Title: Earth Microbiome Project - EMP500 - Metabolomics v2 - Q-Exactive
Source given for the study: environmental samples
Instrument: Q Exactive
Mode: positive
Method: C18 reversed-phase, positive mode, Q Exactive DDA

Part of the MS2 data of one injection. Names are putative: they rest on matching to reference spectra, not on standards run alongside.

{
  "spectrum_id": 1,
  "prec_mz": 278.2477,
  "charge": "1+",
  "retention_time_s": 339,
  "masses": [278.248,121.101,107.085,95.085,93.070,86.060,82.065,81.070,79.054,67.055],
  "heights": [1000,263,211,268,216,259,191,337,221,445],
  "assignment": ["C18H32NO+ (precursor)","C9H13+","C8H11+","C7H11+","C7H9+","C4H8NO+","C5H8N+","C6H9+","C6H7+","C5H7+"]
}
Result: Composition C18H32NO+; not identified further.

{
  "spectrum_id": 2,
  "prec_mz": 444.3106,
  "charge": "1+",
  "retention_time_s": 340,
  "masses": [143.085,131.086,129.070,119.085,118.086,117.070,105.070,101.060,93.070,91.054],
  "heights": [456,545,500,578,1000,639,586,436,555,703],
  "assignment": ["C11H11+","C10H11+","C10H9+","C9H11+","C5H12NO2+","C9H9+","C8H9+","C5H9O2+","C7H9+","C7H7+"]
}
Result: Composition C27H42NO4+; not identified further.

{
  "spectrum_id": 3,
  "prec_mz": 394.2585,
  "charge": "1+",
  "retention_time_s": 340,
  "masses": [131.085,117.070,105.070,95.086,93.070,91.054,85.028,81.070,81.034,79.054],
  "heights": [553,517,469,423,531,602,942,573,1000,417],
  "assignment": ["C10H11+","C9H9+","C8H9+","C7H11+","C7H9+","C7H7+","C4H5O2+","C6H9+","C5H5O+","C6H7+"]
}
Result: acylcarnitine; CAR 15:4;O; C22H35NO5; [M+H]+.

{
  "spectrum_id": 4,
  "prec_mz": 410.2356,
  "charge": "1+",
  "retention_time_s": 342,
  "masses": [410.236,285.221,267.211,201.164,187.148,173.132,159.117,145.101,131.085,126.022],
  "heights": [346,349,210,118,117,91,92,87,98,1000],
  "assignment": ["C22H36NO4S+ (precursor)","C20H29O+","C20H27+","C15H21+","C14H19+","C13H17+","C12H15+","C11H13+","C10H11+","C2H8NO3S+"]
}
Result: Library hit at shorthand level: FA 20:5 amide of taurine | C22H35NO4S | [M+H]+.

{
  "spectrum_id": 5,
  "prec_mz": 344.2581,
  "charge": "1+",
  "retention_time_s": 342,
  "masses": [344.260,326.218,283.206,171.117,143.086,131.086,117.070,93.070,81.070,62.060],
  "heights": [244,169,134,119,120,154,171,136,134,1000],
  "assignment": ["C22H34NO2+ (precursor)","","C20H27O+","C13H15+","C11H11+","C10H11+","C9H9+","C7H9+","C6H9+","C2H8NO+"]
}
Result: N-acylethanolamine; NAE 20:6; C22H33NO2; [M+H]+. The chain is known only by its carbons and double bonds.

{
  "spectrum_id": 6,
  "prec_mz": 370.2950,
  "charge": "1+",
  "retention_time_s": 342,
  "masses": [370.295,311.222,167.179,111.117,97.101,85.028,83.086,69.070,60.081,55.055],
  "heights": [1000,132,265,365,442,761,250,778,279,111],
  "assignment": ["C21H40NO4+ (precursor)","C18H31O4+","C12H23+","C8H15+","C7H13+","C4H5O2+","C6H11+","C5H9+","C3H10N+","C4H7+"]
}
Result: acylcarnitine; CAR 14:1; C21H39NO4; [M+H]+. Double-bond position and branching are not determined.

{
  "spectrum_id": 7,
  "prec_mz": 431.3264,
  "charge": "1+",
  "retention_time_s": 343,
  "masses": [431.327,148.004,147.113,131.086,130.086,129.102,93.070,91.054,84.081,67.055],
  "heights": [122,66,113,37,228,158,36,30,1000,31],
  "assignment": ["C26H43N2O3+ (precursor)","","C6H15N2O2+","","C6H12NO2+","C6H13N2O+","","","C5H10N+",""]
}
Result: Likely formula C26H42N2O3 ([M+H]+, ion C26H43N2O3+).

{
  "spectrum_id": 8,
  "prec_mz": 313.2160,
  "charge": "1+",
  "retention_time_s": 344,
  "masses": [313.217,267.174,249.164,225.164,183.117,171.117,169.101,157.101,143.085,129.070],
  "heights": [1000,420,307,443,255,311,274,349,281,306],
  "assignment": ["C21H29O2+ (precursor)","C19H23O+","C19H21+","C17H21+","C14H15+","C13H15+","C13H13+","C12H13+","C11H11+","C10H9+"]
}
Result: Composition C21H29O2+; not identified further.

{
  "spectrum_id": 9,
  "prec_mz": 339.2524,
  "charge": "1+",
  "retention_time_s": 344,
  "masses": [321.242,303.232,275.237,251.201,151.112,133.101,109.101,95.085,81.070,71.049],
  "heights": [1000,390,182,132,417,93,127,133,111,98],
  "assignment": ["C20H33O3+","C20H31O2+","C19H31O+","C16H27O2+","C10H15O+","C10H13+","C8H13+","C7H11+","C6H9+","C4H7O+"]
}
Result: Likely formula C20H34O4 ([M+H]+, ion C20H35O4+).

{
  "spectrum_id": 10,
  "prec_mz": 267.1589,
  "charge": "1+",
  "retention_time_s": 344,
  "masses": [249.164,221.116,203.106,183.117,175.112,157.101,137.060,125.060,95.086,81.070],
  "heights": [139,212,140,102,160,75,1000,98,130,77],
  "assignment": ["","C13H17O3+","C13H15O2+","C14H15+","C12H15O+","C12H13+","C8H9O2+","C7H9O2+","C7H11+","C6H9+"]
}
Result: Composition C15H23O4+; not identified further.

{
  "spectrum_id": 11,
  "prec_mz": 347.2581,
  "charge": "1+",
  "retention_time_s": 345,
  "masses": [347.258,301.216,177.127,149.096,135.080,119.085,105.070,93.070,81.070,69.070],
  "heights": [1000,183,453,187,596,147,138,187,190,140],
  "assignment": ["C22H35O3+ (precursor)","","C12H17O+","C10H13O+","C9H11O+","C9H11+","C8H9+","C7H9+","C6H9+","C5H9+"]
}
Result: Level 3: related to the [M+H]+ ion of 5-(1,2,4a,5-tetramethyl-7-oxo-3,4,8,8a-tetrahydro-2H-naphthalen-1-yl)-3-methylpentanoic acid, CC1=CC(=O)CC2C1(C)CCC(C)C2(C)CCC(C)CC(=O)O, with +C2H2 (+26.0157 Da). Likely C22H34O3, observed as [M+H]+. The scaffold is a hypothesis.

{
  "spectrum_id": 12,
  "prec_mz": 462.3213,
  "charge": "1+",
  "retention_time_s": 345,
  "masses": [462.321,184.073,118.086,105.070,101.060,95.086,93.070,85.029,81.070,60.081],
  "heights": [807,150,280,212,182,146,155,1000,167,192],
  "assignment": ["C27H44NO5+ (precursor)","C9H12O4+•","C5H12NO2+","C8H9+","C5H9O2+","C7H11+","C7H9+","C4H5O2+","C6H9+","C3H10N+"]
}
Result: Composition C27H44NO5+; not identified further.

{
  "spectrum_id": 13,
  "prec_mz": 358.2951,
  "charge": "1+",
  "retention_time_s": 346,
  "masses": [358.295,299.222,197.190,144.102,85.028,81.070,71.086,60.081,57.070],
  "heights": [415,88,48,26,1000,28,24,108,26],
  "assignment": ["C20H40NO4+ (precursor)","C17H31O4+","C13H25O+","","C4H5O2+","","","C3H10N+",""]
}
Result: Lipid: CAR 13:0 (C20H39NO4, [M+H]+).

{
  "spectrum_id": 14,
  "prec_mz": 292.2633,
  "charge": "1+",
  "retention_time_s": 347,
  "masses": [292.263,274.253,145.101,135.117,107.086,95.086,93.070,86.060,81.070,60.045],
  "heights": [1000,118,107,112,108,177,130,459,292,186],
  "assignment": ["C19H34NO+ (precursor)","C19H32N+","C11H13+","C10H15+","C8H11+","C7H11+","C7H9+","C4H8NO+","C6H9+","C2H6NO+"]
}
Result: Composition C19H34NO+; not identified further.

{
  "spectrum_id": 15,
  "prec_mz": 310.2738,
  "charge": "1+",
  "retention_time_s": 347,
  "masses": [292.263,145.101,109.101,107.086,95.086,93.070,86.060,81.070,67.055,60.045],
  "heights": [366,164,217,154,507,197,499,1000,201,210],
  "assignment": ["C19H34NO+","C11H13+","C8H13+","C8H11+","C7H11+","C7H9+","C4H8NO+","C6H9+","C5H7+","C2H6NO+"]
}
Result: Composition C19H36NO2+; not identified further.

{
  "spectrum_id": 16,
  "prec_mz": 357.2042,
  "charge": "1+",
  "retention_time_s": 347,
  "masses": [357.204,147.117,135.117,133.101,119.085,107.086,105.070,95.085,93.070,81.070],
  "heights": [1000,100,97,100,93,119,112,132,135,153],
  "assignment": ["C22H29O4+ (precursor)","C11H15+","C10H15+","C10H13+","C9H11+","C8H11+","C8H9+","C7H11+","C7H9+","C6H9+"]
}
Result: Composition C22H29O4+; not identified further.

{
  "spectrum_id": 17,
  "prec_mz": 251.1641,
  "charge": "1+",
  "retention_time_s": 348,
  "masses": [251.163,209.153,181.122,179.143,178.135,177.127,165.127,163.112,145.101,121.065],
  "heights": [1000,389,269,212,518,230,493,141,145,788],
  "assignment": ["C15H23O3+ (precursor)","C13H21O2+","C11H17O2+","C12H19O+","C12H18O+•","C12H17O+","C11H17O+","C11H15O+","C11H13+","C8H9O+"]
}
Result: Composition C15H23O3+; not identified further.

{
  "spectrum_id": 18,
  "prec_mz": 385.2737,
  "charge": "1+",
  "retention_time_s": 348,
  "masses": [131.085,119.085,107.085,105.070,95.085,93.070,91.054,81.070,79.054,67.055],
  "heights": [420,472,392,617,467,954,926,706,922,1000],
  "assignment": ["C10H11+","C9H11+","C8H11+","C8H9+","C7H11+","C7H9+","C7H7+","C6H9+","C6H7+","C5H7+"]
}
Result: Composition C25H37O3+; not identified further.

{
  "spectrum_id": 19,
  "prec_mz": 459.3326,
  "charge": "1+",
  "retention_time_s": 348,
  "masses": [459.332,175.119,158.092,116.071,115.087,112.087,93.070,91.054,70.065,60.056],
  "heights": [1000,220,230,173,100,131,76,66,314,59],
  "assignment": ["C26H43N4O3+ (precursor)","C6H15N4O2+","C6H12N3O2+","C5H10NO2+","C5H11N2O+","C5H10N3+","C7H9+","C7H7+","C4H8N+",""]
}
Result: [M+H]+ of FA 20:5 amide of arginine, C26H42N4O3; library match, given at the level the spectrum supports. The chain is known only by its carbons and double bonds.

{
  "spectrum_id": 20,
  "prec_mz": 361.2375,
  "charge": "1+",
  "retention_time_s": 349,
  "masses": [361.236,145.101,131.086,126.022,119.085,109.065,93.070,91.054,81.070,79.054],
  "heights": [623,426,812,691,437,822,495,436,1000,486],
  "assignment": ["C22H33O4+ (precursor)","C11H13+","C10H11+","","C9H11+","C7H9O+","C7H9+","C7H7+","C6H9+","C6H7+"]
}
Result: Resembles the [M+H]+ spectrum of 7-hydroxy-1,4a-dimethyl-9-oxo-7-propan-2-yl-2,3,4,4b,5,6,10,10a-octahydrophenanthrene-1-carboxylic acid (CC(C)C1(O)C=C2C(=O)CC3C(C)(C(=O)O)CCCC3(C)C2CC1, m/z 335.2217); the precursor differs by +C2H2. Likely C22H32O4, observed as [M+H]+. The formula is firmer than the structure.
